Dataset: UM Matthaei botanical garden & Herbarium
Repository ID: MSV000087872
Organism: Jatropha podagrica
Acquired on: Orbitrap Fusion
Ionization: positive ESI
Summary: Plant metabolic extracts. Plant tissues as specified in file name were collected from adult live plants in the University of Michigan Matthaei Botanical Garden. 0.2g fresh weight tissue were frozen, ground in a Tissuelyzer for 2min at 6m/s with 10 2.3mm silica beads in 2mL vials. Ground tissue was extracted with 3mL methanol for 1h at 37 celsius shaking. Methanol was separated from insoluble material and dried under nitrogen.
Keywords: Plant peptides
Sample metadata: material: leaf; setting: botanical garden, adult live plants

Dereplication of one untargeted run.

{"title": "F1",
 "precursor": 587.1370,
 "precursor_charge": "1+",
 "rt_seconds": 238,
 "ions": {"569.1264": [999, "C26H26NaO13+ (H2O lost)"], "587.1362": [759, "C26H28NaO14+ (precursor)"], "551.1155": 303, "449.0830": 211, "467.0916": 192, "479.0963": 174, "533.1055": 171, "497.1050": [158, "C23H22NaO11+ (C3H6O3 lost)"], "509.1069": 143, "527.1170": [136, "C24H24NaO12+ (C2H4O2 lost)"], "437.0833": [77, "C21H18NaO9+ (C5H10O5 lost)"], "431.0761": [58, "C24H15O8+ (C2H13NaO6 lost)"], "407.0721": 46, "117.9510": 32, "83.9059": 32, "64.9358": 31, "64.0881": 29, "51.9428": 26}}
Interpretation: Level 3: C26H28O14 | [M+Na]+ | Schaftoside or isomer | OC1C(c2c(O)c(C3OC(CO)C(O)C(O)C3O)c(O)c3c(=O)cc(-c4ccc(O)cc4)oc23)OCC(O)C1O Ambiguous: Isoschaftoside (O=c1cc(-c2ccc(O)cc2)oc2c(C3OC(CO)C(O)C(O)C3O)c(O)c(C3OCC(O)C(O)C3O)c(O)c12) fits too. Compound class: Phenylpropanoids and polyketides > Flavonoids.

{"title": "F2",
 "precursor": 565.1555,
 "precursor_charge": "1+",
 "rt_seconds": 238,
 "ions": {"409.0914": 999, "427.1022": [813, "C22H19O9+ (C4H10O5 lost)"], "379.0810": 543, "511.1234": [542, "C26H23O11+ (3 H2O lost)"], "391.0807": 530, "325.0705": [297, "C18H13O6+"], "481.1132": [230, "C25H21O10+ (CH8O4 lost)"], "529.1342": [221, "C26H25O12+ (2 H2O lost)"], "337.0704": [212, "C19H13O6+"], "349.0706": 203, "493.1124": [163, "C26H21O10+ (H8O4 lost)"], "433.0919": [155, "C24H17O8+ (C2H12O6 lost)"], "355.0807": [135, "C19H15O7+"], "499.1234": [131, "C25H23O11+ (CH6O3 lost)"], "295.0598": [126, "C17H11O5+"], "307.0598": [110, "C18H11O5+"], "475.1078": [107, "C19H23O14+ (C7H6 lost)"], "463.1027": [103, "C25H19O9+ (CH10O5 lost)"], "361.0700": 97, "457.1067": 94, "445.0917": [79, "C25H17O8+ (CH12O6 lost)"], "547.1461": 74, "421.0911": [66, "C23H17O8+ (C3H12O6 lost)"], "403.0800": 58, "439.1029": [52, "C23H19O9+ (C3H10O5 lost)"], "363.0859": 51, "373.0695": 50, "415.0793": 43}}
Interpretation: Level 2: Isoschaftoside | C26H28O14 | [M+H]+ | O=c1cc(-c2ccc(O)cc2)oc2c(C3OC(CO)C(O)C(O)C3O)c(O)c(C3OCC(O)C(O)C3O)c(O)c12 Ambiguous: Schaftoside (O=c1cc(-c2ccc(O)cc2)oc2c(C3OCC(O)C(O)C3O)c(O)c(C3OC(CO)C(O)C(O)C3O)c(O)c12) fits too. Belongs to Phenylpropanoids and polyketides / Flavonoids.

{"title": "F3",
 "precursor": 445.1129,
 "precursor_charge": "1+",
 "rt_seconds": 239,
 "ions": {"295.0600": [999, "C17H11O5+ (C5H10O5 lost)"], "349.0703": [440, "C20H13O6+ (C2H8O4 lost)"], "325.0703": [313, "C18H13O6+ (C4H8O4 lost)"], "391.0807": [249, "C22H15O7+ (3 H2O lost)"], "409.0909": 211, "361.0702": [135, "C21H13O6+ (CH8O4 lost)"], "335.0912": [111, "C20H15O5+ (C2H6O5 lost)"], "379.0809": [111, "C21H15O7+ (CH6O3 lost)"], "321.0764": [108, "C19H13O5+ (C3H8O5 lost)"], "373.0700": [87, "C22H13O6+ (H8O4 lost)"], "363.0871": [45, "C21H15O6+ (CH6O4 lost)"], "307.0596": 20}}
Interpretation: Ion formula C22H21O10+; adduct and structure open.

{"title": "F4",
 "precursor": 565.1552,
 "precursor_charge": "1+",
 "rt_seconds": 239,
 "ions": {"409.0913": 999, "427.1027": [862, "C22H19O9+ (C4H10O5 lost)"], "379.0808": 601, "391.0810": 565, "511.1239": [537, "C26H23O11+ (3 H2O lost)"], "325.0702": [359, "C18H13O6+"], "481.1130": [308, "C25H21O10+ (CH8O4 lost)"], "337.0695": 254, "349.0699": 234, "529.1345": [232, "C26H25O12+ (2 H2O lost)"], "493.1124": [191, "C26H21O10+ (H8O4 lost)"], "433.0916": [183, "C24H17O8+ (C2H12O6 lost)"], "499.1232": [159, "C25H23O11+ (CH6O3 lost)"], "355.0813": [141, "C19H15O7+"], "295.0595": [137, "C17H11O5+"], "475.1090": [120, "C19H23O14+ (C7H6 lost)"], "445.0916": [116, "C25H17O8+ (CH12O6 lost)"], "307.0587": 115, "463.1031": [115, "C25H19O9+ (CH10O5 lost)"], "361.0709": 115, "457.1078": 100, "421.0907": 95, "397.0905": 89, "547.1443": 70, "403.0824": [69, "C23H15O7+ (C3H14O7 lost)"], "439.1021": [57, "C23H19O9+ (C3H10O5 lost)"], "469.1125": 50, "363.0865": 47}}
Interpretation: Neutral formula C26H28O14 ([M+H]+); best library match Isoschaftoside, SMILES C1(c2c(O)c(C3OC(CO)C(O)C(O)C3O)c3oc(-c4ccc(O)cc4)cc(=O)c3c2O)OCC(O)C(O)C1O. Ambiguous: Schaftoside (O=c1cc(-c2ccc(O)cc2)oc2c(C3OCC(O)C(O)C3O)c(O)c(C3OC(CO)C(O)C(O)C3O)c(O)c12) fits too. (Phenylpropanoids and polyketides > Flavonoids)

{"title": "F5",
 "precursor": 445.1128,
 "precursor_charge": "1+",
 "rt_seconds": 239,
 "ions": {"295.0600": [999, "C17H11O5+ (C5H10O5 lost)"], "349.0702": [462, "C20H13O6+ (C2H8O4 lost)"], "325.0704": [286, "C18H13O6+ (C4H8O4 lost)"], "391.0806": [280, "C22H15O7+ (3 H2O lost)"], "409.0918": [247, "C22H17O8+ (2 H2O lost)"], "379.0826": [126, "C21H15O7+ (CH6O3 lost)"], "361.0700": [118, "C21H13O6+ (CH8O4 lost)"], "335.0910": [101, "C20H15O5+ (C2H6O5 lost)"], "373.0721": [95, "C22H13O6+ (H8O4 lost)"], "321.0740": 95, "427.1013": 47, "363.0853": 46, "212.1299": 25, "422.3313": 24}}
Interpretation: Ion formula C22H21O10+; adduct and structure open.

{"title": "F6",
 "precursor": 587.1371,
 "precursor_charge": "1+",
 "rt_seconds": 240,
 "ions": {"587.1367": [999, "C26H28NaO14+ (precursor)"], "569.1259": [973, "C26H26NaO13+ (H2O lost)"], "551.1156": 255, "497.1048": [124, "C23H22NaO11+ (C3H6O3 lost)"], "479.0948": [117, "C23H20NaO10+ (C3H8O4 lost)"], "467.0941": [115, "C22H20NaO10+ (C4H8O4 lost)"], "509.1044": [111, "C24H22NaO11+ (C2H6O3 lost)"], "533.1047": 80, "527.1149": [64, "C24H24NaO12+ (C2H4O2 lost)"], "449.0839": [40, "C22H18NaO9+ (C4H10O5 lost)"], "491.0938": 37, "437.0853": [24, "C21H18NaO9+ (C5H10O5 lost)"], "461.0853": 22}}
Interpretation: [M+Na]+ of C26H28O14. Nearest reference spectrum Schaftoside, O=c1cc(-c2ccc(O)cc2)oc2c(C3OCC(O)C(O)C3O)c(O)c(C3OC(CO)C(O)C(O)C3O)c(O)c12; the fit is partial, so an isomer is as likely. Ambiguous: Isoschaftoside (O=c1cc(-c2ccc(O)cc2)oc2c(C3OC(CO)C(O)C(O)C3O)c(O)c(C3OCC(O)C(O)C3O)c(O)c12) fits too.

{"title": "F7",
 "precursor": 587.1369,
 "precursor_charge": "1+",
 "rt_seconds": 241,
 "ions": {"569.1265": [999, "C26H26NaO13+ (H2O lost)"], "587.1370": [671, "C26H28NaO14+ (precursor)"], "551.1161": 249, "509.1049": [201, "C24H22NaO11+ (C2H6O3 lost)"], "497.1058": [160, "C23H22NaO11+ (C3H6O3 lost)"], "467.0948": [159, "C22H20NaO10+ (C4H8O4 lost)"], "479.0939": [134, "C23H20NaO10+ (C3H8O4 lost)"], "533.1076": 101, "491.0960": 73, "527.1163": [62, "C24H24NaO12+ (C2H4O2 lost)"], "449.0835": [45, "C22H18NaO9+ (C4H10O5 lost)"], "437.0847": [40, "C21H18NaO9+ (C5H10O5 lost)"], "377.0632": [28, "C19H14NaO7+"], "515.0954": 25, "407.0727": 22, "419.0746": [20, "C21H16NaO8+ (C5H12O6 lost)"]}}
Interpretation: Level 3: C26H28O14 | [M+Na]+ | Schaftoside or isomer | O=c1cc(-c2ccc(O)cc2)oc2c(C3OCC(O)C(O)C3O)c(O)c(C3OC(CO)C(O)C(O)C3O)c(O)c12 Ambiguous: Isoschaftoside (O=c1cc(-c2ccc(O)cc2)oc2c(C3OC(CO)C(O)C(O)C3O)c(O)c(C3OCC(O)C(O)C3O)c(O)c12) fits too. Belongs to Flavonoids.

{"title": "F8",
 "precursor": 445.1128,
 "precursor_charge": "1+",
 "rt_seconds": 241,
 "ions": {"337.0703": [999, "C19H13O6+ (C3H8O4 lost)"], "427.1022": [772, "C22H19O9+ (H2O lost)"], "391.0807": [687, "C22H15O7+ (3 H2O lost)"], "409.0914": [659, "C22H17O8+ (2 H2O lost)"], "355.0809": [461, "C19H15O7+ (C3H6O3 lost)"], "379.0808": [444, "C21H15O7+ (CH6O3 lost)"], "307.0599": [421, "C18H11O5+ (C4H10O5 lost)"], "325.0703": [226, "C18H13O6+ (C4H8O4 lost)"], "445.1125": [215, "C22H21O10+ (precursor)"], "367.0809": [161, "C20H15O7+ (C2H6O3 lost)"], "294.0511": 93, "363.0868": [91, "C21H15O6+ (CH6O4 lost)"], "295.0603": [86, "C17H11O5+ (C5H10O5 lost)"], "313.0705": [70, "C17H13O6+ (C5H8O4 lost)"], "319.0595": 61, "385.0916": [36, "C20H17O8+ (C2H4O2 lost)"], "349.0711": [35, "C20H13O6+ (C2H8O4 lost)"], "351.0856": 30, "353.0651": 30, "121.0288": 20}}
Interpretation: Level 3: related to the [M+H]+ ion of Scoparin, COc1cc(-c2cc(=O)c3c(O)cc(O)c(C4OC(CO)C(O)C(O)C4O)c3o2)ccc1O, with -H2O (-18.0106 Da). That gives C22H21O10+. Treat the relationship as a lead only.

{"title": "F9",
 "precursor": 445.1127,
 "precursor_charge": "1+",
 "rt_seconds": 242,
 "ions": {"337.0703": [999, "C19H13O6+ (C3H8O4 lost)"], "427.1021": [764, "C22H19O9+ (H2O lost)"], "409.0913": [763, "C22H17O8+ (2 H2O lost)"], "391.0805": [694, "C22H15O7+ (3 H2O lost)"], "355.0806": [480, "C19H15O7+ (C3H6O3 lost)"], "379.0809": [469, "C21H15O7+ (CH6O3 lost)"], "307.0597": [376, "C18H11O5+ (C4H10O5 lost)"], "325.0706": [281, "C18H13O6+ (C4H8O4 lost)"], "445.1125": [234, "C22H21O10+ (precursor)"], "367.0811": [146, "C20H15O7+ (C2H6O3 lost)"], "363.0856": 93, "294.0512": 79, "295.0591": 75, "313.0693": 58, "349.0691": 44, "319.0596": 39, "353.0647": 32, "385.0898": 24, "355.0359": 23, "307.0951": 22, "335.0549": 21}}
Interpretation: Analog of Scoparin (COc1cc(-c2cc(=O)c3c(O)cc(O)c(C4OC(CO)C(O)C(O)C4O)c3o2)ccc1O); mass difference -18.0106, -H2O. That gives C22H21O10+. The formula is firmer than the structure.

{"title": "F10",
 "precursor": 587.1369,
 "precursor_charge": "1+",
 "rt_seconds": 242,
 "ions": {"569.1261": [999, "C26H26NaO13+ (H2O lost)"], "587.1370": [984, "C26H28NaO14+ (precursor)"], "551.1159": 308, "497.1044": [175, "C23H22NaO11+ (C3H6O3 lost)"], "479.0941": [171, "C23H20NaO10+ (C3H8O4 lost)"], "533.1075": 156, "509.1069": 144, "449.0834": [140, "C22H18NaO9+ (C4H10O5 lost)"], "467.0956": [139, "C22H20NaO10+ (C4H8O4 lost)"], "527.1157": [93, "C24H24NaO12+ (C2H4O2 lost)"], "437.0847": [65, "C21H18NaO9+ (C5H10O5 lost)"], "461.0818": 58, "491.0937": 51, "422.2923": 24, "105.1085": 23, "109.0478": 22}}
Interpretation: Formula C26H28O14, ion [M+Na]+. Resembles Schaftoside (O=c1cc(-c2ccc(O)cc2)oc2c(C3OCC(O)C(O)C3O)c(O)c(C3OC(CO)C(O)C(O)C3O)c(O)c12) but not peak for peak; possibly an isomer. Ambiguous: Isoschaftoside (O=c1cc(-c2ccc(O)cc2)oc2c(C3OC(CO)C(O)C(O)C3O)c(O)c(C3OCC(O)C(O)C3O)c(O)c12) fits too.

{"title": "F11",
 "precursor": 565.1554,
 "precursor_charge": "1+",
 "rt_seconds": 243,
 "ions": {"427.1022": [999, "C22H19O9+ (C4H10O5 lost)"], "409.0910": 996, "379.0807": 619, "511.1234": [604, "C26H23O11+ (3 H2O lost)"], "391.0807": 520, "481.1129": [413, "C25H21O10+ (CH8O4 lost)"], "325.0704": [345, "C18H13O6+"], "529.1334": [314, "C26H25O12+ (2 H2O lost)"], "499.1232": [246, "C25H23O11+ (CH6O3 lost)"], "493.1126": [205, "C26H21O10+ (H8O4 lost)"], "349.0713": 204, "433.0917": [187, "C24H17O8+ (C2H12O6 lost)"], "337.0699": [183, "C19H13O6+"], "547.1436": 142, "463.1012": 141, "475.1030": [139, "C26H19O9+ (H10O5 lost)"], "457.1104": 131, "307.0597": [125, "C18H11O5+"], "397.0926": [118, "C21H17O8+ (C5H12O6 lost)"], "445.1034": 114, "295.0598": [105, "C17H11O5+"], "355.0813": [105, "C19H15O7+"], "361.0701": 102, "451.1021": [83, "C24H19O9+ (C2H10O5 lost)"], "403.0789": 82, "469.1122": [78, "C24H21O10+ (C2H8O4 lost)"], "421.0908": 74, "439.1030": [71, "C23H19O9+ (C3H10O5 lost)"]}}
Interpretation: Putatively Isoschaftoside (C26H28O14, [M+H]+): O=c1cc(-c2ccc(O)cc2)oc2c(C3OC(CO)C(O)C(O)C3O)c(O)c(C3OCC(O)C(O)C3O)c(O)c12 The isomer Schaftoside (O=c1cc(-c2ccc(O)cc2)oc2c(C3OCC(O)C(O)C3O)c(O)c(C3OC(CO)C(O)C(O)C3O)c(O)c12) fits about as well. Compound class: Flavonoids.

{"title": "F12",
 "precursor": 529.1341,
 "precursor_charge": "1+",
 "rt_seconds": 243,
 "ions": {"391.0804": [999, "C22H15O7+ (C4H10O5 lost)"], "511.1234": [851, "C26H23O11+ (H2O lost)"], "409.0912": [743, "C22H17O8+ (C4H8O4 lost)"], "427.1027": [607, "C22H19O9+ (C4H6O3 lost)"], "379.0810": [470, "C21H15O7+ (C5H10O5 lost)"], "349.0706": [435, "C20H13O6+ (C6H12O6 lost)"], "529.1339": [401, "C26H25O12+ (precursor)"], "493.1127": [382, "C26H21O10+ (2 H2O lost)"], "433.0914": [372, "C24H17O8+ (C2H8O4 lost)"], "481.1130": [259, "C25H21O10+ (CH4O2 lost)"], "445.0915": [235, "C25H17O8+ (CH8O4 lost)"], "361.0707": [234, "C21H13O6+ (C5H12O6 lost)"], "295.0595": [231, "C17H11O5+"], "475.1019": [226, "C26H19O9+ (3 H2O lost)"], "325.0696": 216, "307.0597": [179, "C18H11O5+"], "421.0922": [166, "C23H17O8+ (C3H8O4 lost)"], "457.0934": [157, "C26H17O8+ (H8O4 lost)"], "397.0898": 130, "463.1005": 127, "373.0687": 124, "403.0829": [115, "C23H15O7+ (C3H10O5 lost)"], "415.0843": 113, "363.0859": [102, "C21H15O6+ (C5H10O6 lost)"], "337.0694": 78, "451.1029": [61, "C24H19O9+ (C2H6O3 lost)"], "367.0818": [57, "C20H15O7+ (C6H10O5 lost)"], "439.1014": [56, "C23H19O9+ (C3H6O3 lost)"]}}
Interpretation: Ion formula C26H25O12+; adduct and structure open. Likely class: Flavonoids.

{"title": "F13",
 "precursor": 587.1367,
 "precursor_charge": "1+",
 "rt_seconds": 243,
 "ions": {"587.1366": [999, "C26H28NaO14+ (precursor)"], "569.1262": [829, "C26H26NaO13+ (H2O lost)"], "551.1152": 272, "497.1051": [181, "C23H22NaO11+ (C3H6O3 lost)"], "479.0949": [178, "C23H20NaO10+ (C3H8O4 lost)"], "467.0950": [155, "C22H20NaO10+ (C4H8O4 lost)"], "527.1148": [124, "C24H24NaO12+ (C2H4O2 lost)"], "449.0829": 111, "533.1053": 111, "509.1055": [86, "C24H22NaO11+ (C2H6O3 lost)"], "437.0826": 46, "431.0736": 33, "461.0866": [32, "C25H17O9+ (CH11NaO5 lost)"], "491.0945": 31, "515.0959": 25, "407.0688": 23}}
Interpretation: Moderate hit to Schaftoside, O=c1cc(-c2ccc(O)cc2)oc2c(C3OCC(O)C(O)C3O)c(O)c(C3OC(CO)C(O)C(O)C3O)c(O)c12; C26H28O14 as [M+Na]+. The formula is firmer than the structure. The isomer Isoschaftoside (O=c1cc(-c2ccc(O)cc2)oc2c(C3OC(CO)C(O)C(O)C3O)c(O)c(C3OCC(O)C(O)C3O)c(O)c12) fits about as well.

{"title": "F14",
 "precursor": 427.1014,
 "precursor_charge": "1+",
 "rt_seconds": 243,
 "ions": {"427.1021": [999, "C22H19O9+ (precursor)"], "409.0916": [781, "C22H17O8+ (H2O lost)"], "391.0810": [688, "C22H15O7+ (2 H2O lost)"], "379.0813": [579, "C21H15O7+ (CH4O2 lost)"], "325.0700": [572, "C18H13O6+ (C4H6O3 lost)"], "349.0695": 158, "337.0700": [158, "C19H13O6+ (C3H6O3 lost)"], "295.0594": [141, "C17H11O5+ (C5H8O4 lost)"], "363.0862": [122, "C21H15O6+ (CH2O2 + H2O lost)"], "351.0853": 89, "335.0912": [69, "C20H15O5+ (C2H4O4 lost)"], "373.0689": 60, "325.1060": 44, "307.0602": [34, "C18H11O5+ (C4H8O4 lost)"], "121.0285": 29, "321.0774": 29, "60.9053": 24, "166.9932": 23}}
Interpretation: Ion formula C22H19O9+; adduct and structure open. May be an in-source fragment.

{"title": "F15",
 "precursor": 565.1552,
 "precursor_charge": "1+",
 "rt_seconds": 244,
 "ions": {"409.0913": 999, "427.1019": [929, "C22H19O9+ (C4H10O5 lost)"], "379.0810": 552, "511.1238": [520, "C26H23O11+ (3 H2O lost)"], "391.0813": 511, "481.1125": [400, "C25H21O10+ (CH8O4 lost)"], "325.0708": [304, "C18H13O6+"], "529.1337": [292, "C26H25O12+ (2 H2O lost)"], "499.1228": [235, "C25H23O11+ (CH6O3 lost)"], "493.1140": [169, "C26H21O10+ (H8O4 lost)"], "355.0815": [157, "C19H15O7+"], "433.0902": 148, "349.0717": 142, "337.0694": 132, "463.1026": [124, "C25H19O9+ (CH10O5 lost)"], "457.1122": [123, "C23H21O10+ (C3H8O4 lost)"], "445.0983": [116, "C18H21O13+ (C8H8O lost)"], "547.1440": 114, "397.0915": [102, "C21H17O8+ (C5H12O6 lost)"], "307.0604": [101, "C18H11O5+"], "475.1032": [97, "C26H19O9+ (H10O5 lost)"], "361.0697": 86, "295.0596": [85, "C17H11O5+"], "439.1044": 75, "421.0894": 63, "565.1580": [59, "C26H29O14+ (precursor)"], "403.0817": [57, "C23H15O7+ (C3H14O7 lost)"], "451.1025": [55, "C24H19O9+ (C2H10O5 lost)"]}}
Interpretation: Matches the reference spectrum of Isoschaftoside. Formula C26H28O14, ion [M+H]+, structure O1CC(O)C(O)C(O)C1c1c(O)c(C2OC(CO)C(O)C(O)C2O)c2oc(-c3ccc(O)cc3)cc(=O)c2c1O. The isomer Schaftoside (O=c1cc(-c2ccc(O)cc2)oc2c(C3OCC(O)C(O)C3O)c(O)c(C3OC(CO)C(O)C(O)C3O)c(O)c12) fits about as well.

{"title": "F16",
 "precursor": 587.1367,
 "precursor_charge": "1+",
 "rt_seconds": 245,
 "ions": {"587.1365": [999, "C26H28NaO14+ (precursor)"], "569.1262": [865, "C26H26NaO13+ (H2O lost)"], "551.1152": 275, "467.0938": [185, "C22H20NaO10+ (C4H8O4 lost)"], "479.0943": [170, "C23H20NaO10+ (C3H8O4 lost)"], "497.1041": 156, "527.1141": 124, "533.1037": 117, "509.1048": [107, "C24H22NaO11+ (C2H6O3 lost)"], "449.0870": [90, "C24H17O9+ (C2H11NaO5 lost)"], "431.0727": 45, "437.0847": [40, "C21H18NaO9+ (C5H10O5 lost)"], "491.0970": [40, "C26H19O10+ (H9NaO4 lost)"], "515.0931": 38, "461.0844": 36, "377.0631": [22, "C19H14NaO7+"], "407.0731": [21, "C20H16NaO8+ (C6H12O6 lost)"]}}
Interpretation: Level 3: C26H28O14 | [M+Na]+ | Schaftoside or isomer | O=c1cc(-c2ccc(O)cc2)oc2c(C3OCC(O)C(O)C3O)c(O)c(C3OC(CO)C(O)C(O)C3O)c(O)c12 The isomer Isoschaftoside (O=c1cc(-c2ccc(O)cc2)oc2c(C3OC(CO)C(O)C(O)C3O)c(O)c(C3OCC(O)C(O)C3O)c(O)c12) fits about as well.

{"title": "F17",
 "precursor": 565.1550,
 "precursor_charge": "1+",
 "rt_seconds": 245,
 "ions": {"409.0915": 999, "427.1022": [885, "C22H19O9+ (C4H10O5 lost)"], "379.0807": 639, "391.0810": 565, "511.1232": [459, "C26H23O11+ (3 H2O lost)"], "325.0702": [386, "C18H13O6+"], "481.1126": [345, "C25H21O10+ (CH8O4 lost)"], "349.0704": 268, "529.1342": [267, "C26H25O12+ (2 H2O lost)"], "499.1231": [226, "C25H23O11+ (CH6O3 lost)"], "493.1133": [205, "C26H21O10+ (H8O4 lost)"], "433.0912": [197, "C24H17O8+ (C2H12O6 lost)"], "337.0699": [196, "C19H13O6+"], "397.0912": [184, "C21H17O8+ (C5H12O6 lost)"], "457.1071": 157, "295.0601": [156, "C17H11O5+"], "475.1032": [156, "C26H19O9+ (H10O5 lost)"], "469.1121": [143, "C24H21O10+ (C2H8O4 lost)"], "307.0603": [132, "C18H11O5+"], "445.0945": 132, "463.1019": [129, "C25H19O9+ (CH10O5 lost)"], "355.0809": [121, "C19H15O7+"], "451.1023": [113, "C24H19O9+ (C2H10O5 lost)"], "403.0799": 112, "361.0714": 111, "421.0913": [110, "C23H17O8+ (C3H12O6 lost)"], "547.1434": 101, "439.1019": [91, "C23H19O9+ (C3H10O5 lost)"]}}
Interpretation: Isoschaftoside, C26H28O14, [M+H]+, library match (level 2). SMILES C1(O)C(CO)OC(c2c(O)c(C3OCC(O)C(O)C3O)c(O)c3c(=O)cc(-c4ccc(O)cc4)oc23)C(O)C1O The spectrum does not separate it from Schaftoside (O=c1cc(-c2ccc(O)cc2)oc2c(C3OCC(O)C(O)C3O)c(O)c(C3OC(CO)C(O)C(O)C3O)c(O)c12).

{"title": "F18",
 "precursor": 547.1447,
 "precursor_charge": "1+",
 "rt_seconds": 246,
 "ions": {"511.1231": [999, "C26H23O11+ (2 H2O lost)"], "379.0807": [977, "C21H15O7+ (C5H12O6 lost)"], "529.1343": [816, "C26H25O12+ (H2O lost)"], "481.1125": [787, "C25H21O10+ (CH6O3 lost)"], "409.0915": [752, "C22H17O8+ (C4H10O5 lost)"], "397.0916": [727, "C21H17O8+ (C5H10O5 lost)"], "427.1027": [702, "C22H19O9+ (C4H8O4 lost)"], "469.1126": [677, "C24H21O10+ (C2H6O3 lost)"], "451.1019": [655, "C24H19O9+ (C2H8O4 lost)"], "547.1448": [564, "C26H27O13+ (precursor)"], "493.1132": [550, "C26H21O10+ (3 H2O lost)"], "499.1233": [476, "C25H23O11+ (CH4O2 lost)"], "433.0913": [415, "C24H17O8+ (C2H10O5 lost)"], "457.1121": [357, "C23H21O10+ (C3H6O3 lost)"], "325.0701": [349, "C18H13O6+"], "391.0800": 320, "349.0705": [284, "C20H13O6+ (C6H14O7 lost)"], "421.0909": [238, "C23H17O8+ (C3H10O5 lost)"], "475.1013": [210, "C26H19O9+ (H8O4 lost)"], "439.1040": [179, "C23H19O9+ (C3H8O4 lost)"], "403.0807": [171, "C23H15O7+ (C3H12O6 lost)"], "463.1022": [167, "C25H19O9+ (CH8O4 lost)"], "295.0584": 151, "361.0703": 143, "415.1038": [141, "C21H19O9+ (C5H8O4 lost)"], "445.0915": [133, "C25H17O8+ (CH10O5 lost)"], "337.0695": 104, "307.0609": [81, "C18H11O5+"]}}
Interpretation: Ion formula C26H27O13+; adduct and structure open. Likely class: Flavonoids.

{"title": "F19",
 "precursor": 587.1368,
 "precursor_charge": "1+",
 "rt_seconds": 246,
 "ions": {"587.1371": [999, "C26H28NaO14+ (precursor)"], "569.1263": [874, "C26H26NaO13+ (H2O lost)"], "551.1150": 293, "467.0942": [185, "C22H20NaO10+ (C4H8O4 lost)"], "497.1051": [182, "C23H22NaO11+ (C3H6O3 lost)"], "509.1056": [169, "C24H22NaO11+ (C2H6O3 lost)"], "479.0945": [167, "C23H20NaO10+ (C3H8O4 lost)"], "533.1059": 105, "527.1163": [98, "C24H24NaO12+ (C2H4O2 lost)"], "449.0838": [93, "C22H18NaO9+ (C4H10O5 lost)"], "491.0945": 56, "437.0807": 51, "407.0728": 34, "515.0969": 31, "377.0645": [30, "C19H14NaO7+"], "461.0847": 25, "431.0748": 21, "521.1031": 19}}
Interpretation: [M+Na]+ of C26H28O14. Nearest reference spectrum Schaftoside, O=c1cc(-c2ccc(O)cc2)oc2c(C3OCC(O)C(O)C3O)c(O)c(C3OC(CO)C(O)C(O)C3O)c(O)c12; the fit is partial, so an isomer is as likely. The isomer Isoschaftoside (O=c1cc(-c2ccc(O)cc2)oc2c(C3OC(CO)C(O)C(O)C3O)c(O)c(C3OCC(O)C(O)C3O)c(O)c12) fits about as well.

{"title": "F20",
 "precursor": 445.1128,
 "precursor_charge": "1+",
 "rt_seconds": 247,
 "ions": {"337.0705": [999, "C19H13O6+ (C3H8O4 lost)"], "409.0913": [696, "C22H17O8+ (2 H2O lost)"], "391.0807": [642, "C22H15O7+ (3 H2O lost)"], "427.1020": [611, "C22H19O9+ (H2O lost)"], "379.0794": 447, "355.0809": [431, "C19H15O7+ (C3H6O3 lost)"], "307.0598": [350, "C18H11O5+ (C4H10O5 lost)"], "325.0703": [274, "C18H13O6+ (C4H8O4 lost)"], "295.0606": [191, "C17H11O5+ (C5H10O5 lost)"], "445.1119": [182, "C22H21O10+ (precursor)"], "367.0805": [121, "C20H15O7+ (C2H6O3 lost)"], "363.0858": [88, "C21H15O6+ (CH6O4 lost)"], "294.0523": 66, "391.1273": 57, "313.0702": [43, "C17H13O6+ (C5H8O4 lost)"], "349.0701": 38, "104.0380": 37, "319.0604": 37, "140.1149": 33, "277.0700": 32, "237.2631": 32, "70.0028": 28}}
Interpretation: Ion formula C22H21O10+; adduct and structure open. May be an in-source fragment.
